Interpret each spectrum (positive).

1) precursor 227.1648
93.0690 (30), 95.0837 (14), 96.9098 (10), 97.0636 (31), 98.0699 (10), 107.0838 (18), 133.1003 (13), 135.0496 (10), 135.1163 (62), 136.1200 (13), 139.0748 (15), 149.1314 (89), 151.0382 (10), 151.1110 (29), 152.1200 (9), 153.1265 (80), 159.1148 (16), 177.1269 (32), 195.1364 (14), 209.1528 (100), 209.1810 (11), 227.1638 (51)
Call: Ion formula C13H23O3+; adduct and structure open. RT 5.4 min.
Peaks: 93.0690 = C7H9+ loss of C6H14O3; 97.0636 = C6H9O+ loss of C7H14O2; 133.1003 = C10H13+ loss of C3H10O3; 135.1163 = C10H15+ loss of C3H8O3; 139.0748 = C8H11O2+ loss of C5H12O; 149.1314 = C11H17+ loss of C2H6O3; 151.1110 = C10H15O+ loss of C3H8O2; 153.1265 = C10H17O+ loss of C3H6O2; 177.1269 = C12H17O+ loss of CH6O2; 195.1364 = C12H19O2+ loss of CH4O; 209.1528 = C13H21O2+ loss of H2O; 227.1638 = C13H23O3+ (precursor)

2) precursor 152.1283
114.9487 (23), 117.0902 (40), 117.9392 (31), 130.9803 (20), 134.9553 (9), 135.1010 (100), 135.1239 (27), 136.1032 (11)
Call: Ion formula C6H18NO3+; adduct and structure open. RT 0.8 min.
Peaks: 117.0902 = C6H13O2+ loss of H2O + NH3; 135.1010 = C6H15O3+ loss of NH3

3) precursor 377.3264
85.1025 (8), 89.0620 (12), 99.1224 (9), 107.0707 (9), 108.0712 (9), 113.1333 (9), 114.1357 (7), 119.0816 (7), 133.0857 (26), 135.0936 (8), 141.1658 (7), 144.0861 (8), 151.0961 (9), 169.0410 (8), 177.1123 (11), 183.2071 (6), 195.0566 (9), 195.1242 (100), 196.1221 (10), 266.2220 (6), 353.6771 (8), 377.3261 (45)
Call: Ion C21H45O5+, likely [M+H]+ of C21H44O5; structure open. Likely class: Organooxygen compounds. RT 7.1 min.
Ranked candidates for C21H44O5 [M+H]+: 2-[2-[2-(2-tridecoxyethoxy)ethoxy]ethoxy]ethanol, CCCCCCCCCCCCCOCCOCCOCCOCCO: 38%; 2-[2-[2-(2-tridecan-6-yloxyethoxy)ethoxy]ethoxy]ethanol, CCCCCCCC(CCCCC)OCCOCCOCCOCCO: 7%; 2-[2-[2-(2-tridecan-5-yloxyethoxy)ethoxy]ethoxy]ethanol, CCCCCCCCC(CCCC)OCCOCCOCCOCCO: 7%; 1-[2-[2-[2-(2-pentoxyethoxy)ethoxy]ethoxy]ethoxy]octane, CCCCCCCCOCCOCCOCCOCCOCCCCC: 6%; 2-[2-[2-(2-tridecan-7-yloxyethoxy)ethoxy]ethoxy]ethanol, CCCCCCC(CCCCCC)OCCOCCOCCOCCO: 5%; other: 37%
Peaks: 85.1025 = C6H13+; 107.0707 = C4H11O3+; 113.1333 = C8H17+; 151.0961 = C6H15O4+; 195.1242 = C8H19O5+ loss of C13H26; 377.3261 = C21H45O5+ (precursor)

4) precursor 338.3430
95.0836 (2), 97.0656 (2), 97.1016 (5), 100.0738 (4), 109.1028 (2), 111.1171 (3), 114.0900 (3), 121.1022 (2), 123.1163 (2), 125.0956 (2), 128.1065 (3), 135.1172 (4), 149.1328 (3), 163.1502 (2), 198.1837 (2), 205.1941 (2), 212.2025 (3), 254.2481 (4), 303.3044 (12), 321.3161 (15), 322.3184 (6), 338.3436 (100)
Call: Ion C22H44NO+, likely [M+H]+ of C22H43NO; structure open. Likely class: Fatty Acyls. RT 8.7 min.
Peaks: 97.0656 = C6H9O+; 97.1016 = C7H13+; 111.1171 = C8H15+; 114.0900 = C6H12NO+; 121.1022 = C9H13+; 123.1163 = C9H15+; 125.0956 = C8H13O+; 128.1065 = C7H14NO+; 135.1172 = C10H15+; 149.1328 = C11H17+ loss of C11H27NO; 198.1837 = C12H24NO+ loss of C10H20; 212.2025 = C13H26NO+ loss of C9H18; 254.2481 = C16H32NO+ loss of C6H12; 303.3044 = C22H39+ loss of H2O + NH3; 321.3161 = C22H41O+ loss of NH3; 338.3436 = C22H44NO+ (precursor)

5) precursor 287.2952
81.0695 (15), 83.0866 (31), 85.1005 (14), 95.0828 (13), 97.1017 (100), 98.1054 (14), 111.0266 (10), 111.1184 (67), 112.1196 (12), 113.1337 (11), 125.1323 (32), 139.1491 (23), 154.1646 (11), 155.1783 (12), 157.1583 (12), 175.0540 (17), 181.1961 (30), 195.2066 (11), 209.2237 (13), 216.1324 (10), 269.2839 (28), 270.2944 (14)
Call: Ion C18H39O2+, likely [M+H]+ of C18H38O2; structure open. Likely class: Fatty Acyls. RT 6.9 min.
Peaks: 81.0695 = C6H9+; 83.0866 = C6H11+; 85.1005 = C6H13+; 97.1017 = C7H13+ loss of C11H26O2; 113.1337 = C8H17+ loss of C10H22O2; 125.1323 = C9H17+ loss of C9H22O2; 139.1491 = C10H19+ loss of C8H20O2; 155.1783 = C11H23+ loss of C7H16O2; 157.1583 = C10H21O+ loss of C8H18O; 269.2839 = C18H37O+ loss of H2O

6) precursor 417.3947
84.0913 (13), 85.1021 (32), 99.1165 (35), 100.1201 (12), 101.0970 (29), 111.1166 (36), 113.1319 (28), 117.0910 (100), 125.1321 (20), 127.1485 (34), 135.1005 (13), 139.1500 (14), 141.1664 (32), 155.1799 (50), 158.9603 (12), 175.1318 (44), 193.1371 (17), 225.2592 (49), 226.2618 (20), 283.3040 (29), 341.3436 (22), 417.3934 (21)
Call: Ion formula probably C25H53O4+. RT 9.2 min.
Peaks: 85.1021 = C6H13+; 99.1165 = C7H15+; 101.0970 = C6H13O+; 111.1166 = C8H15+; 113.1319 = C8H17+; 117.0910 = C6H13O2+; 125.1321 = C9H17+; 127.1485 = C9H19+; 135.1005 = C6H15O3+; 155.1799 = C11H23+; 175.1318 = C9H19O3+; 225.2592 = C16H33+ loss of C9H20O4; 341.3436 = C22H45O2+ loss of C3H8O2; 417.3934 = C25H53O4+ (precursor)

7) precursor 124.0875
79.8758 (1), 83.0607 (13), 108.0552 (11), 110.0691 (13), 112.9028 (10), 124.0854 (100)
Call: Ion formula C6H10N3+; adduct and structure open. RT 9.8 min.
Peaks: 83.0607 = C4H7N2+ loss of C2H3N; 108.0552 = C5H6N3+ loss of CH4; 124.0854 = C6H10N3+ (precursor)

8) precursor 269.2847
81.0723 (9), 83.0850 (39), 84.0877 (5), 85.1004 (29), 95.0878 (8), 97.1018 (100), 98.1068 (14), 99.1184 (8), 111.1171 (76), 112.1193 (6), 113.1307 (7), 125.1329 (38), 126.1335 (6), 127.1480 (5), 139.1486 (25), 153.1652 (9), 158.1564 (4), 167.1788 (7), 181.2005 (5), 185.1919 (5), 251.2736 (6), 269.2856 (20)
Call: Ion formula C18H37O+; adduct and structure open. RT 6.9 min.
Peaks: 83.0850 = C6H11+ loss of C12H26O; 85.1004 = C6H13+ loss of C12H24O; 97.1018 = C7H13+ loss of C11H24O; 111.1171 = C8H15+ loss of C10H22O; 125.1329 = C9H17+ loss of C9H20O; 127.1480 = C9H19+ loss of C9H18O; 139.1486 = C10H19+ loss of C8H18O; 167.1788 = C12H23+ loss of C6H14O; 251.2736 = C18H35+ loss of H2O; 269.2856 = C18H37O+ (precursor)

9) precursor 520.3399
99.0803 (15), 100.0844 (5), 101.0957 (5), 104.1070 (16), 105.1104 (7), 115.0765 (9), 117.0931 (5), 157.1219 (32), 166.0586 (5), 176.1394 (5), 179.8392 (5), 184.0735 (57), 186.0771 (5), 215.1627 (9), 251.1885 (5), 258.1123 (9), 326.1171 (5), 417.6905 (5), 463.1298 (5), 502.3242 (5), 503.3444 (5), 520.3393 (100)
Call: Lipid: LPC 18:2 (C26H50NO7P, [M+H]+). RT 5.9 min.
Peaks: 99.0803 = C6H11O+; 101.0957 = C6H13O+; 104.1070 = C5H14NO+; 115.0765 = C6H11O2+; 157.1219 = C9H17O2+; 184.0735 = C5H15NO4P+; 215.1627 = C12H23O3+; 258.1123 = C15H16NO3+; 502.3242 = C26H49NO6P+ loss of H2O; 520.3393 = C26H51NO7P+ (precursor)

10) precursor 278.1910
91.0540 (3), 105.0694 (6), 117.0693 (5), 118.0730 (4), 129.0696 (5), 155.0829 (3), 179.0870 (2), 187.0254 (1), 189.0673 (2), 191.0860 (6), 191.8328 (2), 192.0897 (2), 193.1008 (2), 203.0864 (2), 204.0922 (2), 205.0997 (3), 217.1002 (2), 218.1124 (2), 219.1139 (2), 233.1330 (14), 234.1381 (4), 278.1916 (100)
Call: Ion formula C20H24N+; adduct and structure open. Likely class: Dibenzocycloheptenes. RT 4.2 min.
Peaks: 91.0540 = C7H7+ loss of C13H17N; 105.0694 = C8H9+ loss of C12H15N; 117.0693 = C9H9+ loss of C11H15N; 129.0696 = C10H9+ loss of C10H15N; 179.0870 = C14H11+ loss of C6H13N; 191.0860 = C15H11+ loss of C5H13N; 193.1008 = C15H13+ loss of C5H11N; 205.0997 = C16H13+ loss of C4H11N; 233.1330 = C18H17+ loss of C2H7N; 278.1916 = C20H24N+ (precursor)

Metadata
Organism listed for the study: Homo sapiens
Instrument: maXis
Preparation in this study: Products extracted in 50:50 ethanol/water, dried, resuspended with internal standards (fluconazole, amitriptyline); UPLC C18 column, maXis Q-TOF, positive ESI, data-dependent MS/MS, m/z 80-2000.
Method: UPLC-Q-TOF maXis positive mode
Material: personal beauty product
Title: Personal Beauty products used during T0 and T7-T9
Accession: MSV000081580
